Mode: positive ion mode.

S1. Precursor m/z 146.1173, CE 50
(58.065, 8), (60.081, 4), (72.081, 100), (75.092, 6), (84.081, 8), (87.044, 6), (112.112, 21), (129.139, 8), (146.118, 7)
Composition C7H16NO2+; not identified further. RT 486 s.
Annotated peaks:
146.118: C7H16NO2+ precursor
87.044: C4H7O2+
84.081: C5H10N+
72.081: C4H10N+
60.081: C3H10N+
58.065: C3H8N+

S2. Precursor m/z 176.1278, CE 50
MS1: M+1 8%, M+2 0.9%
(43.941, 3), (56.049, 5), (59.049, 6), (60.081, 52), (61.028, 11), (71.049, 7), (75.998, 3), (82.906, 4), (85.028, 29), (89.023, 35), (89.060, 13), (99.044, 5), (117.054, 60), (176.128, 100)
Composition C8H18NO3+; not identified further. RT 487 s.
Annotated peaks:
176.128: C8H18NO3+ precursor
117.054: C5H9O3+
99.044: C5H7O2+
89.060: C4H9O2+
89.023: C3H5O3+
85.028: C4H5O2+
71.049: C4H7O+
61.028: C2H5O2+
60.081: C3H10N+
59.049: C3H7O+
56.049: C3H6N+

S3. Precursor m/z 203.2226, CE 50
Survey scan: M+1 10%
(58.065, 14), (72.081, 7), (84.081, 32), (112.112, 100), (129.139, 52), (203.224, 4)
Neutral formula C10H26N4 ([M+H]+); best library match Spermine, SMILES NCCCNCCCCNCCCN. RT 487 s.
Annotated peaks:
203.224: C10H27N4+ precursor
129.139: C7H17N2+
84.081: C5H10N+
72.081: C4H10N+
58.065: C3H8N+

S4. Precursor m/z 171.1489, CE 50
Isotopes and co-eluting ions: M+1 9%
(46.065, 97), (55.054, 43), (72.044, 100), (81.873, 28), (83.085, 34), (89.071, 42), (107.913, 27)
[M+H]+ of C9H18N2O: 3-Cyclohexyl-1,1-dimethylurea, CN(C)C(=O)NC1CCCCC1. Likely class: Organic carbonic acids and derivatives. RT 487 s.
Annotated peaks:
89.071: C3H9N2O+
83.085: C6H11+
72.044: C3H6NO+
55.054: C4H7+
46.065: C2H8N+
Possible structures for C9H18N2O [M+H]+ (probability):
3-Cyclohexyl-1,1-dimethylurea, CN(C)C(=O)NC1CCCCC1 (91%)
not listed (9%)

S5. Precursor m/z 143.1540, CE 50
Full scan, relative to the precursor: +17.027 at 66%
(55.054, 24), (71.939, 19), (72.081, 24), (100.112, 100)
Composition C8H19N2+; not identified further. RT 487 s.
Annotated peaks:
100.112: C6H14N+
72.081: C4H10N+
55.054: C4H7+

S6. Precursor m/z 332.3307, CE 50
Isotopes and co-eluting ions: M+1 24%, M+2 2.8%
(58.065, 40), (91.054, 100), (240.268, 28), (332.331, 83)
Benzyl-dimethyl-tetradecylammonium, CCCCCCCCCCCCCC[N+](C)(C)Cc1ccccc1 or a close isomer (C23H42N, [M]+). Likely class: Benzene and substituted derivatives. RT 488 s.
Annotated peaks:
332.331: C23H42N+ precursor
240.268: C16H34N+
91.054: C7H7+
58.065: C3H8N+
Possible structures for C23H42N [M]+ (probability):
Benzyl-dimethyl-tetradecylammonium, CCCCCCCCCCCCCC[N+](C)(C)Cc1ccccc1 (97%)
not listed (3%)

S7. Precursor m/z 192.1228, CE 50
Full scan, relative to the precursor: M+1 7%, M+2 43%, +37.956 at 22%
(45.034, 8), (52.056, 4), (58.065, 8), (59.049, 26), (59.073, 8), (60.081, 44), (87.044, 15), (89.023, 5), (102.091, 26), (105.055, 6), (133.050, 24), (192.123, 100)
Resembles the [M+H]+ spectrum of Valine betaine (CC(C)C(C(=O)[O-])[N+](C)(C)C, m/z 160.1332); the precursor differs by +O2. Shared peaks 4, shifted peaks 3. So [M+H]+ of C8H17NO4. The link is tentative. RT 488 s.
Annotated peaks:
192.123: C8H18NO4+ precursor
133.050: C5H9O4+
89.023: C3H5O3+
87.044: C4H7O2+
60.081: C3H10N+
59.049: C3H7O+
58.065: C3H8N+

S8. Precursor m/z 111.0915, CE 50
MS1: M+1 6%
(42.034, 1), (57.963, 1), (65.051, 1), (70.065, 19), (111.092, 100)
Composition C6H11N2+; not identified further. RT 488 s.
Annotated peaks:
111.092: C6H11N2+ precursor
70.065: C4H8N+
42.034: C2H4N+

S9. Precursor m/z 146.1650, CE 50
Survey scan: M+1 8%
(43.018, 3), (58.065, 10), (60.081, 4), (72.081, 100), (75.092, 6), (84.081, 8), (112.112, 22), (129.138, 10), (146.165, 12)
spermidine, C7H19N3, [M+H]+, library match (level 2). SMILES NCCCCNCCCN. RT 489 s.
Annotated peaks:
146.165: C7H20N3+ precursor
129.138: C7H17N2+
75.092: C3H11N2+
72.081: C4H10N+
58.065: C3H8N+

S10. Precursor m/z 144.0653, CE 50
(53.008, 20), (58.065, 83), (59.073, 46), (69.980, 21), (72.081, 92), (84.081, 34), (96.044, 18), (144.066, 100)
Composition C6H10NO3+; not identified further. RT 489 s.
Annotated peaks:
144.066: C6H10NO3+ precursor
96.044: C5H6NO+
72.081: C4H10N+
58.065: C3H8N+

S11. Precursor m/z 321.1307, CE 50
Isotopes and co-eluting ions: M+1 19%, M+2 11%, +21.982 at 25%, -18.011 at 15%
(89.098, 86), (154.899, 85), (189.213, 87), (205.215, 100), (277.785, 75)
Unknown. RT 489 s.

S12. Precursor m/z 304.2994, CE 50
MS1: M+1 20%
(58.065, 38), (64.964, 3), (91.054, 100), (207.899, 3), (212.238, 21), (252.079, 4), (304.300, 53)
Benzododecinium, CCCCCCCCCCCC[N+](C)(C)Cc1ccccc1 or a close isomer (C21H38N, [M]+). Likely class: Benzene and substituted derivatives. RT 489 s.
Annotated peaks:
304.300: C21H38N+ precursor
91.054: C7H7+
58.065: C3H8N+
Possible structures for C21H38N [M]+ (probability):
Benzododecinium, CCCCCCCCCCCC[N+](C)(C)Cc1ccccc1 (97%)
not listed (3%)

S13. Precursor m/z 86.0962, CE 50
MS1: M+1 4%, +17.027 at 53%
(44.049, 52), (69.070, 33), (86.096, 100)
Composition C5H12N+; not identified further. May be an in-source fragment. RT 490 s.
Annotated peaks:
86.096: C5H12N+ precursor
69.070: C5H9+
44.049: C2H6N+

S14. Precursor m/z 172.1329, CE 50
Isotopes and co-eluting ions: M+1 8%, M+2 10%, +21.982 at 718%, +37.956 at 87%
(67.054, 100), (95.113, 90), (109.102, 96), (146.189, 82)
Composition C9H18NO2+; not identified further. RT 490 s.
Annotated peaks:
109.102: C8H13+
67.054: C5H7+

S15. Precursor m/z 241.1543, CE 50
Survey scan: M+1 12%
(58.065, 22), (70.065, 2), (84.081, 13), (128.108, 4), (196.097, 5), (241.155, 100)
Composition C12H21N2O3+; not identified further. Likely class: Carboxylic acids and derivatives. RT 490 s.
Annotated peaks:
241.155: C12H21N2O3+ precursor
196.097: C10H14NO3+
128.108: C7H14NO+
84.081: C5H10N+
70.065: C4H8N+
58.065: C3H8N+
Possible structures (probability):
N,N-dimethyl-prolyl-proline, C[N+]1(C)CCCC1C(=O)N1CCCC1C(=O)O as [M]+ (30%)
CN(C)CCC=CC(=O)N1CCCC1C(=O)O as [M+H]+ (in silico) (3%)
not listed (67%)

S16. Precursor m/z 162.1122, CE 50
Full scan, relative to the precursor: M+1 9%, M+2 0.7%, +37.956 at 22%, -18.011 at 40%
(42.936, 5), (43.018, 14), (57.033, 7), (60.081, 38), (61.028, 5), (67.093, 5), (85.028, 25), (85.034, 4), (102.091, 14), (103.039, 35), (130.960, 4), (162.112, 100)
Composition C7H16NO3+; not identified further. Likely class: Organonitrogen compounds. RT 490 s.
Annotated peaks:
162.112: C7H16NO3+ precursor
103.039: C4H7O3+
102.091: C5H12NO+
85.028: C4H5O2+
61.028: C2H5O2+
60.081: C3H10N+
57.033: C3H5O+
43.018: C2H3O+

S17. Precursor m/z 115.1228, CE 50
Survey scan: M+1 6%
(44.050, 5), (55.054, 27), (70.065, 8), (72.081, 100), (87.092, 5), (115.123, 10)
C6H15N2+; most likely C6H14N2 as [M+H]+. No structure assigned. RT 490 s.
Annotated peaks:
115.123: C6H15N2+ precursor
87.092: C4H11N2+
72.081: C4H10N+
70.065: C4H8N+
55.054: C4H7+
44.050: C2H6N+
Possible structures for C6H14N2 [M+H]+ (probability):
2,4,5-trimethylimidazolidine, CC1NC(C)C(C)N1 (5%)
2-methyl-1,3-diazepane, CC1NCCCCN1 (4%)
N'-ethenylbutane-1,4-diamine, C=CNCCCCN (4%)
2-(aziridin-1-yl)-2-methylpropan-1-amine, CC(C)(CN)N1CC1 (3%)
not listed (84%)

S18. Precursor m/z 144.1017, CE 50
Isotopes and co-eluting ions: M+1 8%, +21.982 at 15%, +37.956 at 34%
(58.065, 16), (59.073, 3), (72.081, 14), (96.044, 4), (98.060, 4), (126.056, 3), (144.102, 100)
Composition C7H14NO2+; not identified further. RT 490 s.
Annotated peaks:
144.102: C7H14NO2+ precursor
98.060: C5H8NO+
96.044: C5H6NO+
72.081: C4H10N+
58.065: C3H8N+

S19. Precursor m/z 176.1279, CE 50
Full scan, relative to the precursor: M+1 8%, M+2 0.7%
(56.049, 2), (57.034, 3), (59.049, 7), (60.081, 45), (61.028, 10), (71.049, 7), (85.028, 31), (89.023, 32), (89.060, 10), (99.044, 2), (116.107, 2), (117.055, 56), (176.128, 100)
Level 3: related to the [M+H]+ ion of Carnitine, C[N+](C)(C)CC(O)CC(=O)[O-], with +CH2 (+14.0157 Da). (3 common, 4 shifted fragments) Ion C8H18NO3+, neutral C8H17NO3. The formula is firmer than the structure. RT 491 s.
Annotated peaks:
176.128: C8H18NO3+ precursor
117.055: C5H9O3+
116.107: C6H14NO+
99.044: C5H7O2+
85.028: C4H5O2+
71.049: C4H7O+
61.028: C2H5O2+
60.081: C3H10N+
57.034: C3H5O+

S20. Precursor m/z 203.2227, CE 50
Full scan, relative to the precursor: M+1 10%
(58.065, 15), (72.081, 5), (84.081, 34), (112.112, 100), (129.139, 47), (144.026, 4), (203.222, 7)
[M+H]+ of Spermine (C10H26N4); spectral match. NCCCNCCCCNCCCN. RT 491 s.
Annotated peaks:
203.222: C10H27N4+ precursor
129.139: C7H17N2+
84.081: C5H10N+
72.081: C4H10N+
58.065: C3H8N+

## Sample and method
Sample origin: Homo sapiens (uninfected)
MS platform: Thermo Orbitrap Exploris 240
Time: 12 h
Health: uninfected
Material: red blood cells
Treatment: vehicle (DMSO)
Run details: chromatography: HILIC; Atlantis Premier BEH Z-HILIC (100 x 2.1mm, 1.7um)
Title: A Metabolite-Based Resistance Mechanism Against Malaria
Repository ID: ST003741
